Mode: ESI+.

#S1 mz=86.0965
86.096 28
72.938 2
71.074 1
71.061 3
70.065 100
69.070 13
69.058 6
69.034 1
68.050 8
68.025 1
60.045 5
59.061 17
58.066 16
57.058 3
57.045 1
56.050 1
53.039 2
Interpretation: Likely formula C5H11N ([M+H]+, ion C5H12N+). (p = 0.99). Retention time: 332 s.
Structure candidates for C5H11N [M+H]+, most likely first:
- Piperidine, C1CCNCC1 (0.09)
- Cyclopentylamine, NC1CCCC1 (0.04)
- something else (0.87)
Fragment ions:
- m/z 86.096 C5H12N+ (precursor)
- m/z 70.065 C4H8N+ (CH4 lost)
- m/z 69.070 C5H9+ (NH3 lost)
- m/z 58.066 C3H8N+ (C2H4 lost)

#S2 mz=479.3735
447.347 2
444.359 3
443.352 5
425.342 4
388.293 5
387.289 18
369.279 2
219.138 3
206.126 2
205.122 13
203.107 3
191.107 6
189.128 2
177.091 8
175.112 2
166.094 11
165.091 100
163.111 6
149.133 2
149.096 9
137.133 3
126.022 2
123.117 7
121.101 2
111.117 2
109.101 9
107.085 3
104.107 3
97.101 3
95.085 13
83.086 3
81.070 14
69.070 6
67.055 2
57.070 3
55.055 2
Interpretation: Likely formula C29H50O5 ([M+H]+, ion C29H51O5+). Likely class: Prenol lipids. (p = 0.98). Retention time: 332 s.
Structure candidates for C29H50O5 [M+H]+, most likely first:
- Cc1c(C)c2c(c(C)c1O)CCC(C)(CCCC(C)CCCC(C)(O)CCC(O)C(C)(C)O)O2 (0.30)
- CCC(O)C(O)CCC(C)(O)CCCC(C)CCCC1(C)CCc2c(C)c(O)c(C)c(C)c2O1 (0.06)
- Cc1c(C)c2c(c(C)c1O)CCC(C)(CCCC(CO)CCCC(CO)CCCC(C)CO)O2 (0.05)
- something else (0.59)
Fragment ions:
- m/z 443.352 C29H47O3+ (2 H2O lost)
- m/z 205.122 C13H17O2+
- m/z 191.107 C12H15O2+
- m/z 177.091 C11H13O2+
- m/z 165.091 C10H13O2+
- m/z 163.111 C11H15O+
- m/z 149.096 C10H13O+
- m/z 123.117 C9H15+
- m/z 109.101 C8H13+
- m/z 95.085 C7H11+
- m/z 81.070 C6H9+
- m/z 69.070 C5H9+

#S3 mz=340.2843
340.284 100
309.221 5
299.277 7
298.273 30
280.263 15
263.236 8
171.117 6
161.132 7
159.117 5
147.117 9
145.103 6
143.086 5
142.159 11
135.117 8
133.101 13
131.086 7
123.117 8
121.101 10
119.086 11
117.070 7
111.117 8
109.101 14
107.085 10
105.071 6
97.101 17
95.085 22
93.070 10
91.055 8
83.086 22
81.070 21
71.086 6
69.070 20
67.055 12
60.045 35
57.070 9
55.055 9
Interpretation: Likely formula C20H37NO3 ([M+H]+, ion C20H38NO3+). Likely class: Fatty Acyls. (p = 0.77). Retention time: 333 s.
Fragment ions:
- m/z 340.284 C20H38NO3+ (precursor)
- m/z 298.273 C18H36NO2+ (C2H2O lost)
- m/z 280.263 C18H34NO+ (C2H4O2 lost)
- m/z 263.236 C18H31O+ (C2H7NO2 lost)
- m/z 171.117 C13H15+
- m/z 161.132 C12H17+
- m/z 159.117 C12H15+
- m/z 147.117 C11H15+
- m/z 143.086 C11H11+
- m/z 142.159 C9H20N+
- m/z 135.117 C10H15+
- m/z 133.101 C10H13+
- m/z 131.086 C10H11+
- m/z 123.117 C9H15+
- m/z 121.101 C9H13+
- m/z 119.086 C9H11+
- m/z 117.070 C9H9+
- m/z 111.117 C8H15+
- m/z 109.101 C8H13+
- m/z 107.085 C8H11+
- m/z 105.071 C8H9+
- m/z 97.101 C7H13+
- m/z 95.085 C7H11+
- m/z 93.070 C7H9+
- m/z 91.055 C7H7+
- m/z 83.086 C6H11+
- m/z 81.070 C6H9+
- m/z 71.086 C5H11+
- m/z 69.070 C5H9+
- m/z 67.055 C5H7+
- m/z 60.045 C2H6NO+
- m/z 57.070 C4H9+
- m/z 55.055 C4H7+

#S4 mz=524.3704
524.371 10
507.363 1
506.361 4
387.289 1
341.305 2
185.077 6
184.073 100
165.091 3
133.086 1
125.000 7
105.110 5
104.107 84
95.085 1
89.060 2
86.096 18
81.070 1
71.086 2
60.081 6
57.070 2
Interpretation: Level 3: LPC 18:0 | C26H54NO7P | [M+H]+. Retention time: 333 s.
Fragment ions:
- m/z 524.371 C26H55NO7P+ (precursor)
- m/z 506.361 C26H53NO6P+ (H2O lost)
- m/z 184.073 C5H15NO4P+
- m/z 125.000 C2H6O4P+
- m/z 104.107 C5H14NO+
- m/z 86.096 C5H12N+
- m/z 60.081 C3H10N+

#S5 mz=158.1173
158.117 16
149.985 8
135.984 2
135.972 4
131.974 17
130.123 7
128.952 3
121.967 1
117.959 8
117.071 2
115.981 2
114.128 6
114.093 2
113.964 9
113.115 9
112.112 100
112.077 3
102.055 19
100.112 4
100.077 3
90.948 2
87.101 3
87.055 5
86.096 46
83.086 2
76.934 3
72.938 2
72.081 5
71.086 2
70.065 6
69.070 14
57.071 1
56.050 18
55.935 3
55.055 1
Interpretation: Composition C8H16NO2+; not identified further. Possibly formed in the source. (p = 1.00). Retention time: 334 s.
Fragment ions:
- m/z 158.117 C8H16NO2+ (precursor)
- m/z 130.123 C7H16NO+ (CO lost)
- m/z 114.128 C7H16N+ (CO2 lost)
- m/z 112.112 C7H14N+ (CH2O2 lost)
- m/z 102.055 C4H8NO2+ (C4H8 lost)
- m/z 86.096 C5H12N+ (C3H4O2 lost)
- m/z 72.081 C4H10N+ (C4H6O2 lost)
- m/z 70.065 C4H8N+ (C4H8O2 lost)
- m/z 69.070 C5H9+ (C3H7NO2 lost)
- m/z 56.050 C3H6N+

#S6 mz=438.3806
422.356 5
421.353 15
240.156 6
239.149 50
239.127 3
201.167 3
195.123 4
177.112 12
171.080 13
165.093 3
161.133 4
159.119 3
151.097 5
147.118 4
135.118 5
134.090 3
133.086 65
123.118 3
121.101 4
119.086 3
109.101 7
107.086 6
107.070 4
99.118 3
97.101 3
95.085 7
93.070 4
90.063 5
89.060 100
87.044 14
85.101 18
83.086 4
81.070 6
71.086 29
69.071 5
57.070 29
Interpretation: Likely formula C23H48O6 ([M+NH4]+, ion C23H52NO6+). Likely class: Organooxygen compounds. (p = 0.93). Retention time: 335 s.
Structure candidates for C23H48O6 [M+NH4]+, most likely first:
- 2-[2-[2-[2-(2-tridecoxyethoxy)ethoxy]ethoxy]ethoxy]ethanol, CCCCCCCCCCCCCOCCOCCOCCOCCOCCO (0.49)
- something else (0.51)
Fragment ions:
- m/z 421.353 C23H49O6+ (NH3 lost)
- m/z 239.149 C10H23O6+
- m/z 151.097 C6H15O4+
- m/z 121.101 C9H13+
- m/z 109.101 C8H13+
- m/z 107.086 C8H11+
- m/z 95.085 C7H11+
- m/z 93.070 C7H9+
- m/z 87.044 C4H7O2+
- m/z 85.101 C6H13+
- m/z 81.070 C6H9+
- m/z 71.086 C5H11+
- m/z 69.071 C5H9+
- m/z 57.070 C4H9+

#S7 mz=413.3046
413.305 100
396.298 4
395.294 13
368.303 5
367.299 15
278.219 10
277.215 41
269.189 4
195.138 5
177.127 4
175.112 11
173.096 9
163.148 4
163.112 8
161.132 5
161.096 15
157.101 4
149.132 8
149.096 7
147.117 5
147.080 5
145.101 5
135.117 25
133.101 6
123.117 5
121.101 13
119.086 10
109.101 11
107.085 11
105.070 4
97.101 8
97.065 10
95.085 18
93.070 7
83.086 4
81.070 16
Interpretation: Likely formula C27H40O3 ([M+H]+, ion C27H41O3+). Likely class: Steroids and steroid derivatives. (p = 0.95). Retention time: 336 s.
Structure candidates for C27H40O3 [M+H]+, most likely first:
- CC(CCCC(C)C1CCC2C3C=CC4=CC(=O)CCC4(C)C3CCC12C)C(=O)O (in silico) (0.15)
- COC(=O)CCCCC(C)C1CCC2C3C=CC4=CC(=O)CCC4(C)C3CCC12C (0.04)
- something else (0.81)
Fragment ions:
- m/z 413.305 C27H41O3+ (precursor)
- m/z 395.294 C27H39O2+ (H2O lost)
- m/z 367.299 C26H39O+ (CH2O2 lost)
- m/z 277.215 C18H29O2+
- m/z 269.189 C19H25O+
- m/z 195.138 C12H19O2+
- m/z 177.127 C12H17O+
- m/z 175.112 C12H15O+
- m/z 173.096 C12H13O+
- m/z 163.148 C12H19+
- m/z 163.112 C11H15O+
- m/z 161.132 C12H17+
- m/z 161.096 C11H13O+
- m/z 157.101 C12H13+
- m/z 149.132 C11H17+
- m/z 149.096 C10H13O+
- m/z 147.117 C11H15+
- m/z 147.080 C10H11O+
- m/z 145.101 C11H13+
- m/z 135.117 C10H15+
- m/z 133.101 C10H13+
- m/z 123.117 C9H15+
- m/z 121.101 C9H13+
- m/z 119.086 C9H11+
- m/z 109.101 C8H13+
- m/z 107.085 C8H11+
- m/z 105.070 C8H9+
- m/z 97.101 C7H13+
- m/z 97.065 C6H9O+
- m/z 95.085 C7H11+
- m/z 93.070 C7H9+
- m/z 83.086 C6H11+
- m/z 81.070 C6H9+

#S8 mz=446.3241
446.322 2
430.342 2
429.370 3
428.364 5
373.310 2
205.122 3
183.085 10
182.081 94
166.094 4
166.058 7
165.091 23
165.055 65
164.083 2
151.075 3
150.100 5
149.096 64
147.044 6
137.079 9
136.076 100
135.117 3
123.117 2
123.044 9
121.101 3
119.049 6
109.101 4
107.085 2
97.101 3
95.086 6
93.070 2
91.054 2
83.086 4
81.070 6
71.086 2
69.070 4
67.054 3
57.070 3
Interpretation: C27H43NO4, seen as [M+H]+: FA 18:1 amide of tyrosine. Belongs to N-acyl amide. Retention time: 336 s.
Fragment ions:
- m/z 446.322 C27H44NO4+ (precursor)
- m/z 205.122 C13H17O2+
- m/z 182.081 C9H12NO3+
- m/z 165.091 C10H13O2+
- m/z 165.055 C9H9O3+
- m/z 151.075 C9H11O2+
- m/z 149.096 C10H13O+
- m/z 147.044 C9H7O2+
- m/z 136.076 C8H10NO+
- m/z 135.117 C10H15+
- m/z 123.117 C9H15+
- m/z 123.044 C7H7O2+
- m/z 121.101 C9H13+
- m/z 119.049 C8H7O+
- m/z 109.101 C8H13+
- m/z 107.085 C8H11+
- m/z 97.101 C7H13+
- m/z 95.086 C7H11+
- m/z 93.070 C7H9+
- m/z 91.054 C7H7+
- m/z 83.086 C6H11+
- m/z 81.070 C6H9+
- m/z 71.086 C5H11+
- m/z 69.070 C5H9+
- m/z 67.054 C5H7+
- m/z 57.070 C4H9+

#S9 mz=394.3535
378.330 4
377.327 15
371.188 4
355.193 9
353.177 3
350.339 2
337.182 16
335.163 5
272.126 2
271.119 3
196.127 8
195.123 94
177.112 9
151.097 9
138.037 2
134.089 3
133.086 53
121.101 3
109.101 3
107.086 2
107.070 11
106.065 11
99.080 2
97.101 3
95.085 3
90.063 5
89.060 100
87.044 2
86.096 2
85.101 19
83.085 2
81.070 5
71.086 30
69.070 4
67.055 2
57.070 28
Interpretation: Likely formula C21H44O5 ([M+NH4]+, ion C21H48NO5+). Likely class: Organooxygen compounds. (p = 0.98). Retention time: 336 s.
Structure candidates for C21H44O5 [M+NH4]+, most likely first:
- 2-[2-[2-(2-tridecoxyethoxy)ethoxy]ethoxy]ethanol, CCCCCCCCCCCCCOCCOCCOCCOCCO (0.30)
- 2-[2-[2-[2-(11-methyldodecoxy)ethoxy]ethoxy]ethoxy]ethanol, CC(C)CCCCCCCCCCOCCOCCOCCOCCO (0.05)
- something else (0.65)
Fragment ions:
- m/z 377.327 C21H45O5+ (NH3 lost)
- m/z 195.123 C8H19O5+
- m/z 151.097 C6H15O4+
- m/z 107.070 C4H11O3+
- m/z 85.101 C6H13+
- m/z 81.070 C6H9+
- m/z 71.086 C5H11+
- m/z 69.070 C5H9+
- m/z 57.070 C4H9+

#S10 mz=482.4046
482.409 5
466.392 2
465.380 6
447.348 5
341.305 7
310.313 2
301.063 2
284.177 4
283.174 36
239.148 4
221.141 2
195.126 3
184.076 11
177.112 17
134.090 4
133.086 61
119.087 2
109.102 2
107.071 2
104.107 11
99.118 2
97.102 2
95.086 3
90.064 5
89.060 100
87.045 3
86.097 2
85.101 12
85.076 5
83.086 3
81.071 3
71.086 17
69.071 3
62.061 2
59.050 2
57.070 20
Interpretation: Likely formula C25H52O7 ([M+NH4]+, ion C25H56NO7+). Likely class: Organooxygen compounds. (p = 0.97). Retention time: 337 s.
Structure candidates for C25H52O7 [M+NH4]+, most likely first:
- CCCCCCCCCCCCCOCCOCCOCCOCCOCCOCCO (0.30)
- CC(C)CCCCCCCCCCOCCOCCOCCOCCOCCOCCO (0.11)
- something else (0.59)
Fragment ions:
- m/z 482.409 C25H56NO7+ (precursor)
- m/z 465.380 C25H53O7+ (NH3 lost)
- m/z 283.174 C12H27O7+
- m/z 85.101 C6H13+
- m/z 71.086 C5H11+
- m/z 57.070 C4H9+

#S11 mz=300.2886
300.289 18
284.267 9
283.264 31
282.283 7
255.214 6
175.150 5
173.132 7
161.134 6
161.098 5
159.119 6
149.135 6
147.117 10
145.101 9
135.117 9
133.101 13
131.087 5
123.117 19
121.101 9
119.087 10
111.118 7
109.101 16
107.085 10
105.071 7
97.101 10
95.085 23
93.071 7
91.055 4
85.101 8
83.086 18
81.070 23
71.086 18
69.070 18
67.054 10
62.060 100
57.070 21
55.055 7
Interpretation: Lipid: NAE 16:0 (C18H37NO2, [M+H]+). Retention time: 337 s.
Fragment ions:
- m/z 300.289 C18H38NO2+ (precursor)
- m/z 283.264 C18H35O2+ (NH3 lost)
- m/z 147.117 C11H15+
- m/z 135.117 C10H15+
- m/z 133.101 C10H13+
- m/z 123.117 C9H15+
- m/z 121.101 C9H13+
- m/z 111.118 C8H15+
- m/z 109.101 C8H13+
- m/z 107.085 C8H11+
- m/z 105.071 C8H9+
- m/z 97.101 C7H13+
- m/z 95.085 C7H11+
- m/z 93.071 C7H9+
- m/z 91.055 C7H7+
- m/z 85.101 C6H13+
- m/z 83.086 C6H11+
- m/z 81.070 C6H9+
- m/z 71.086 C5H11+
- m/z 69.070 C5H9+
- m/z 67.054 C5H7+
- m/z 62.060 C2H8NO+
- m/z 57.070 C4H9+
- m/z 55.055 C4H7+

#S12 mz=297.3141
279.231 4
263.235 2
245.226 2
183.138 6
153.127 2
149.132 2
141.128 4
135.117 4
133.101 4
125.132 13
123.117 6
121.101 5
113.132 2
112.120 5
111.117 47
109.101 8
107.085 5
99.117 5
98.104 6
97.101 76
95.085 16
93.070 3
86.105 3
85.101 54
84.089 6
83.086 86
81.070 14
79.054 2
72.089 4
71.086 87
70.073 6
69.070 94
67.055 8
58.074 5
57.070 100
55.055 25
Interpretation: Composition C20H41O+; not identified further. (p = 1.00). Retention time: 337 s.
Structure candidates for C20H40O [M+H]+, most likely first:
- phytol, CC(=CCO)CCCC(C)CCCC(C)CCCC(C)C (0.30)
- something else (0.70)
Fragment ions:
- m/z 141.128 C9H17O+
- m/z 125.132 C9H17+
- m/z 123.117 C9H15+
- m/z 111.117 C8H15+
- m/z 109.101 C8H13+
- m/z 99.117 C7H15+
- m/z 97.101 C7H13+
- m/z 95.085 C7H11+
- m/z 85.101 C6H13+
- m/z 83.086 C6H11+
- m/z 81.070 C6H9+
- m/z 71.086 C5H11+
- m/z 69.070 C5H9+
- m/z 67.055 C5H7+
- m/z 57.070 C4H9+
- m/z 55.055 C4H7+

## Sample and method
Source: Mus musculus
Instrument: Q-Exactive
Preparation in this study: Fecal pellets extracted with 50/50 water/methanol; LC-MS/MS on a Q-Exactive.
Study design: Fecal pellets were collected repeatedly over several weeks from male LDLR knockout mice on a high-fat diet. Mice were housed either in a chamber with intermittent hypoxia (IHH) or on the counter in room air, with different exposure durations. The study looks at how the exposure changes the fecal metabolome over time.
Sample: latitude and longitude as deposited: 32.84 N, 117.26 W; setting: In chamber; treatment: intermittent hypoxia (IHH); cage: 9; medium: high-fat diet; dose: 4 weeks; time: collection 7; extract: 50/50 water/methanol; genotype: LDLR knockout; material: feces
Study: Mouse Fecal Metabolites
Tags: Mouse, Fecal, Feces
